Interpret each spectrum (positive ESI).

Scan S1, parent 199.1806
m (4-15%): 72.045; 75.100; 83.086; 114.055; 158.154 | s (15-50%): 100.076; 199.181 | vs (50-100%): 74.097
Likely formula C11H22N2O ([M+H]+, ion C11H23N2O+). Likely class: Organic carbonic acids and derivatives. RT 31.5 min.
Peak formulas, by exact mass: 199.181 = precursor; 158.154 = C9H20NO+ (loss of C2H3N); 100.076 = C5H10NO+ (loss of C6H13N); 83.086 = C6H11+; 74.097 = C4H12N+; 72.045 = C3H6NO+
Candidates for C11H22N2O [M+H]+, with the chance of each: 3-cyclohexyl-1,1-diethylurea, CCN(CC)C(=O)NC1CCCCC1 0.20; something else 0.80

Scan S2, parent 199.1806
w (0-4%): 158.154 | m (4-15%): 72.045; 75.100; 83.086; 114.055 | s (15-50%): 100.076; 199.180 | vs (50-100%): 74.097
Likely formula C11H22N2O ([M+H]+, ion C11H23N2O+). Likely class: Organic carbonic acids and derivatives. RT 31.6 min.
Peak formulas, by exact mass: 199.180 = precursor; 100.076 = C5H10NO+ (loss of C6H13N); 83.086 = C6H11+; 74.097 = C4H12N+; 72.045 = C3H6NO+
Candidates for C11H22N2O [M+H]+, with the chance of each: 3-cyclohexyl-1,1-diethylurea, CCN(CC)C(=O)NC1CCCCC1 0.20; something else 0.80

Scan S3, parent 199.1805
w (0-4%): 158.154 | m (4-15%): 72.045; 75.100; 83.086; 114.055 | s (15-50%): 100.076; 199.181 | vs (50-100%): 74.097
Likely formula C11H22N2O ([M+H]+, ion C11H23N2O+). RT 31.5 min.
Peak formulas, by exact mass: 199.181 = precursor; 100.076 = C5H10NO+ (loss of C6H13N); 83.086 = C6H11+; 74.097 = C4H12N+; 72.045 = C3H6NO+
Candidates for C11H22N2O [M+H]+, with the chance of each: 3-cyclohexyl-1,1-diethylurea, CCN(CC)C(=O)NC1CCCCC1 0.20; something else 0.80

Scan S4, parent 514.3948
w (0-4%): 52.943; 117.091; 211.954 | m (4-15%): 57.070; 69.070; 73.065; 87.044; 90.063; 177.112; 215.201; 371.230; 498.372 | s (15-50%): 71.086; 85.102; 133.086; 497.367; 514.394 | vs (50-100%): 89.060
Likely formula C25H52O9 ([M+NH4]+, ion C25H56NO9+). Likely class: Organooxygen compounds. RT 31.8 min.
Peak formulas, by exact mass: 514.394 = precursor; 497.367 = C25H53O9+ (loss of NH3); 371.230 = C16H35O9+; 215.201 = C13H27O2+; 177.112 = C8H17O4+; 133.086 = C6H13O3+; 89.060 = C4H9O2+; 87.044 = C4H7O2+; 85.102 = C6H13+; 73.065 = C4H9O+; 71.086 = C5H11+; 69.070 = C5H9+; 57.070 = C4H9+
Candidates for C25H52O9 [M+NH4]+, with the chance of each: CCCCCCCCCOCCOCCOCCOCCOCCOCCOCCOCCO 0.46; CC(C)CCCCCCOCCOCCOCCOCCOCCOCCOCCOCCO (in silico) 0.03; something else 0.51

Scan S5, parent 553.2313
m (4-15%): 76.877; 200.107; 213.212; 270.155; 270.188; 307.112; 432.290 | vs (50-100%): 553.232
Unassigned. RT 31.6 min.

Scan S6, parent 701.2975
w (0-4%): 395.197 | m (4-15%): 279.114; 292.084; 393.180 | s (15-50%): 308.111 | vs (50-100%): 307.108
Unassigned. RT 31.5 min.

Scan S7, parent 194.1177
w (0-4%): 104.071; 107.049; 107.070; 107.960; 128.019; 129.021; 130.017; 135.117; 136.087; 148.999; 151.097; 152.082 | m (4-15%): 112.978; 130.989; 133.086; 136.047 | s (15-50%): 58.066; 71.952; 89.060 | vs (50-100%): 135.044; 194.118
The ion is C11H16NO2+. RT 31.6 min.
Peak formulas, by exact mass: 194.118 = precursor; 135.044 = C8H7O2+ (loss of C3H9N); 107.049 = C7H7O+ (loss of C4H9NO); 58.066 = C3H8N+
Candidates for C11H16NO2 [M]+, with the chance of each: (4-carboxyphenyl)methyl-trimethylazanium, C[N+](C)(C)Cc1ccc(C(=O)O)cc1 0.23; something else 0.77

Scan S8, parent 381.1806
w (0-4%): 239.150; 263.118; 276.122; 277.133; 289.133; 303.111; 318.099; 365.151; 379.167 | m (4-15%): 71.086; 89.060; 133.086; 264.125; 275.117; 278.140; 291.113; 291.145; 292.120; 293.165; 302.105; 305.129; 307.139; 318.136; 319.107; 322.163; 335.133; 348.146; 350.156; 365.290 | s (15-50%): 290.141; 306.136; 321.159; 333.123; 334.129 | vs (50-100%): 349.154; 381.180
Likely formula C22H24N2O4 ([M+H]+, ion C22H25N2O4+). RT 31.4 min.
Peak formulas, by exact mass: 381.180 = precursor; 365.151 = C21H21N2O4+ (loss of CH4); 349.154 = C21H21N2O3+ (loss of CH4O); 348.146 = C21H20N2O3+•; 333.123 = C20H17N2O3+ (loss of C2H8O); 321.159 = C20H21N2O2+ (loss of C2H4O2); 319.107 = C19H15N2O3+ (loss of C3H10O); 318.136 = C20H18N2O2+•; 306.136 = C19H18N2O2+•; 305.129 = C19H17N2O2+ (loss of C3H8O2); 293.165 = C19H21N2O+ (loss of C3H4O3); 292.120 = C18H16N2O2+•; 291.113 = C18H15N2O2+ (loss of C4H10O2); 290.141 = C19H18N2O+•; 289.133 = C19H17N2O+ (loss of C3H8O3); 278.140 = C15H20NO4+; 277.133 = C18H17N2O+; 275.117 = C18H15N2O+; 264.125 = C17H16N2O+•; 263.118 = C17H15N2O+; 71.086 = C5H11+

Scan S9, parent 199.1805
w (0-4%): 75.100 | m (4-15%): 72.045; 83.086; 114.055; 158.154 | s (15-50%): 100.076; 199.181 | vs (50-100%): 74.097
Likely formula C11H22N2O ([M+H]+, ion C11H23N2O+). RT 31.4 min.
Peak formulas, by exact mass: 199.181 = precursor; 158.154 = C9H20NO+ (loss of C2H3N); 100.076 = C5H10NO+ (loss of C6H13N); 83.086 = C6H11+; 74.097 = C4H12N+; 72.045 = C3H6NO+
Candidates for C11H22N2O [M+H]+, with the chance of each: 3-cyclohexyl-1,1-diethylurea, CCN(CC)C(=O)NC1CCCCC1 0.20; something else 0.80

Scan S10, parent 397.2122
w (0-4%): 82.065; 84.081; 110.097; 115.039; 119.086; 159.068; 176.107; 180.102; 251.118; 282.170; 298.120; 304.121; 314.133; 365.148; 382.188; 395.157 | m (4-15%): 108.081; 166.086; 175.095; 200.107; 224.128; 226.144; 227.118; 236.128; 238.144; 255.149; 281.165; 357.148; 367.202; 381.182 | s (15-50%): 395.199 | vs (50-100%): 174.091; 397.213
Likely formula C23H28N2O4 ([M+H]+, ion C23H29N2O4+). RT 31.4 min.
Peak formulas, by exact mass: 397.213 = precursor; 381.182 = C22H25N2O4+ (loss of CH4); 367.202 = C22H27N2O3+ (loss of CH2O); 281.165 = C18H21N2O+; 255.149 = C16H19N2O+; 238.144 = C13H20NO3+; 236.128 = C13H18NO3+; 227.118 = C14H15N2O+; 226.144 = C12H20NO3+; 224.128 = C12H18NO3+; 200.107 = C13H14NO+; 176.107 = C11H14NO+; 174.091 = C11H12NO+; 166.086 = C9H12NO2+; 119.086 = C9H11+; 110.097 = C7H12N+; 108.081 = C7H10N+
Candidates for C23H28N2O4 [M+H]+, with the chance of each: Paynantheine, C=CC1CN2CCc3c([nH]c4cccc(OC)c34)C2CC1C(=COC)C(=O)OC 0.44; something else 0.56

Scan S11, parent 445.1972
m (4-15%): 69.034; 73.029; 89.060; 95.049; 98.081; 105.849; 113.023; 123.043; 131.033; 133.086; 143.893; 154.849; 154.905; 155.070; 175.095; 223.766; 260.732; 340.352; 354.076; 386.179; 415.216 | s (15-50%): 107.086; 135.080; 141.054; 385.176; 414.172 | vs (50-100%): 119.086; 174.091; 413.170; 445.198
Likely formula C23H28N2O7 ([M+H]+, ion C23H29N2O7+). RT 31.5 min.
Peak formulas, by exact mass: 445.198 = precursor; 413.170 = C22H25N2O6+ (loss of CH4O); 385.176 = C21H25N2O5+ (loss of C2H4O2); 174.091 = C11H12NO+; 155.070 = C8H11O3+; 141.054 = C7H9O3+; 135.080 = C9H11O+; 133.086 = C6H13O3+; 131.033 = C5H7O4+; 123.043 = C7H7O2+; 119.086 = C9H11+; 113.023 = C5H5O3+; 107.086 = C8H11+; 95.049 = C6H7O+; 89.060 = C4H9O2+; 73.029 = C3H5O2+; 69.034 = C4H5O+

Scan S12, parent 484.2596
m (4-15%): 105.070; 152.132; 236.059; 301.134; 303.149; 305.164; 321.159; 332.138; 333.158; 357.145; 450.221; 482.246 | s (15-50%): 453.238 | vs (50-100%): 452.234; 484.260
Likely formula C30H33N3O3 ([M+H]+, ion C30H34N3O3+). RT 31.4 min.
Peak formulas, by exact mass: 484.260 = precursor; 452.234 = C29H30N3O2+ (loss of CH4O); 333.158 = C21H21N2O2+; 332.138 = C20H18N3O2+; 321.159 = C20H21N2O2+; 305.164 = C20H21N2O+; 303.149 = C20H19N2O+; 301.134 = C20H17N2O+; 105.070 = C8H9+

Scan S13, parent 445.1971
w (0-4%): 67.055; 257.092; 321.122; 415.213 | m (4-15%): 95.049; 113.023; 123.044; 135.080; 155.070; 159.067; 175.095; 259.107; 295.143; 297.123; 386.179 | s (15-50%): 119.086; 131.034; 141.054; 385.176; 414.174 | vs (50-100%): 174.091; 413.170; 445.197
Likely formula C23H28N2O7 ([M+H]+, ion C23H29N2O7+). RT 31.5 min.
Peak formulas, by exact mass: 445.197 = precursor; 413.170 = C22H25N2O6+ (loss of CH4O); 385.176 = C21H25N2O5+ (loss of C2H4O2); 297.123 = C17H17N2O3+; 295.143 = C18H19N2O2+; 259.107 = C14H15N2O3+; 174.091 = C11H12NO+; 155.070 = C8H11O3+; 141.054 = C7H9O3+; 135.080 = C9H11O+; 131.034 = C5H7O4+; 123.044 = C7H7O2+; 119.086 = C9H11+; 113.023 = C5H5O3+; 95.049 = C6H7O+

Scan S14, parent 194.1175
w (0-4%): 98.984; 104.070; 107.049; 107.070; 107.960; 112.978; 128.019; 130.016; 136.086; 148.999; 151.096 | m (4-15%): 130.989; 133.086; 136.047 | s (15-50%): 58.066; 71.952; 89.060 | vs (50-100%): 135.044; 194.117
The ion is C11H16NO2+. RT 31.8 min.
Peak formulas, by exact mass: 194.117 = precursor; 135.044 = C8H7O2+ (loss of C3H9N); 107.049 = C7H7O+ (loss of C4H9NO); 104.070 = C4H10NO2+ (loss of C7H6); 58.066 = C3H8N+
Candidates for C11H16NO2 [M]+, with the chance of each: (4-carboxyphenyl)methyl-trimethylazanium, C[N+](C)(C)Cc1ccc(C(=O)O)cc1 0.23; something else 0.77

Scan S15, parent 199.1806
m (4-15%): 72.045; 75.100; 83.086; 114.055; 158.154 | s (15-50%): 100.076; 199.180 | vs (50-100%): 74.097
Likely formula C11H22N2O ([M+H]+, ion C11H23N2O+). Likely class: Organic carbonic acids and derivatives. RT 31.7 min.
Peak formulas, by exact mass: 199.180 = precursor; 158.154 = C9H20NO+ (loss of C2H3N); 100.076 = C5H10NO+ (loss of C6H13N); 83.086 = C6H11+; 74.097 = C4H12N+; 72.045 = C3H6NO+
Candidates for C11H22N2O [M+H]+, with the chance of each: 3-cyclohexyl-1,1-diethylurea, CCN(CC)C(=O)NC1CCCCC1 0.20; something else 0.80

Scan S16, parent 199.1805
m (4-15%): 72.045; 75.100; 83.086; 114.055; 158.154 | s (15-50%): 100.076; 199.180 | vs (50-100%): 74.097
Likely formula C11H22N2O ([M+H]+, ion C11H23N2O+). RT 31.8 min.
Peak formulas, by exact mass: 199.180 = precursor; 158.154 = C9H20NO+ (loss of C2H3N); 100.076 = C5H10NO+ (loss of C6H13N); 83.086 = C6H11+; 74.097 = C4H12N+; 72.045 = C3H6NO+
Candidates for C11H22N2O [M+H]+, with the chance of each: 3-cyclohexyl-1,1-diethylurea, CCN(CC)C(=O)NC1CCCCC1 0.20; something else 0.80

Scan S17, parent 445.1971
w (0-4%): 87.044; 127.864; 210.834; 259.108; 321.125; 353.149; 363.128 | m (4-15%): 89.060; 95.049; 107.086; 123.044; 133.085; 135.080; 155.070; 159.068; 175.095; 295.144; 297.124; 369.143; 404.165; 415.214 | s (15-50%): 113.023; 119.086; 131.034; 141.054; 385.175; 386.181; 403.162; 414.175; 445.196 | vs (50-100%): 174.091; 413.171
Likely formula C23H28N2O7 ([M+H]+, ion C23H29N2O7+). RT 31.4 min.
Peak formulas, by exact mass: 445.196 = precursor; 413.171 = C22H25N2O6+ (loss of CH4O); 403.162 = C21H25NO7+•; 385.175 = C21H25N2O5+ (loss of C2H4O2); 369.143 = C20H21N2O5+ (loss of C3H8O2); 297.124 = C17H17N2O3+; 295.144 = C18H19N2O2+; 174.091 = C11H12NO+; 155.070 = C8H11O3+; 141.054 = C7H9O3+; 135.080 = C9H11O+; 133.085 = C6H13O3+; 131.034 = C5H7O4+; 123.044 = C7H7O2+; 119.086 = C9H11+; 113.023 = C5H5O3+; 107.086 = C8H11+; 95.049 = C6H7O+; 89.060 = C4H9O2+

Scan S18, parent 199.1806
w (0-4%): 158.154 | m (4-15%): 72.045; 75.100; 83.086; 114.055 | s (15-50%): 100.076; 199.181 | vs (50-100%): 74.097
Likely formula C11H22N2O ([M+H]+, ion C11H23N2O+). Likely class: Organic carbonic acids and derivatives. RT 31.6 min.
Peak formulas, by exact mass: 199.181 = precursor; 100.076 = C5H10NO+ (loss of C6H13N); 83.086 = C6H11+; 74.097 = C4H12N+; 72.045 = C3H6NO+
Candidates for C11H22N2O [M+H]+, with the chance of each: 3-cyclohexyl-1,1-diethylurea, CCN(CC)C(=O)NC1CCCCC1 0.20; something else 0.80

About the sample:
Species: Mitragyna speciosa
Instrument: Q Exactive Plus
Run details: method: positive mode, Q Exactive Plus; strain: red vein; material: leaf
Project: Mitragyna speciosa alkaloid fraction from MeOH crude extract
Tags: Natural Product
MassIVE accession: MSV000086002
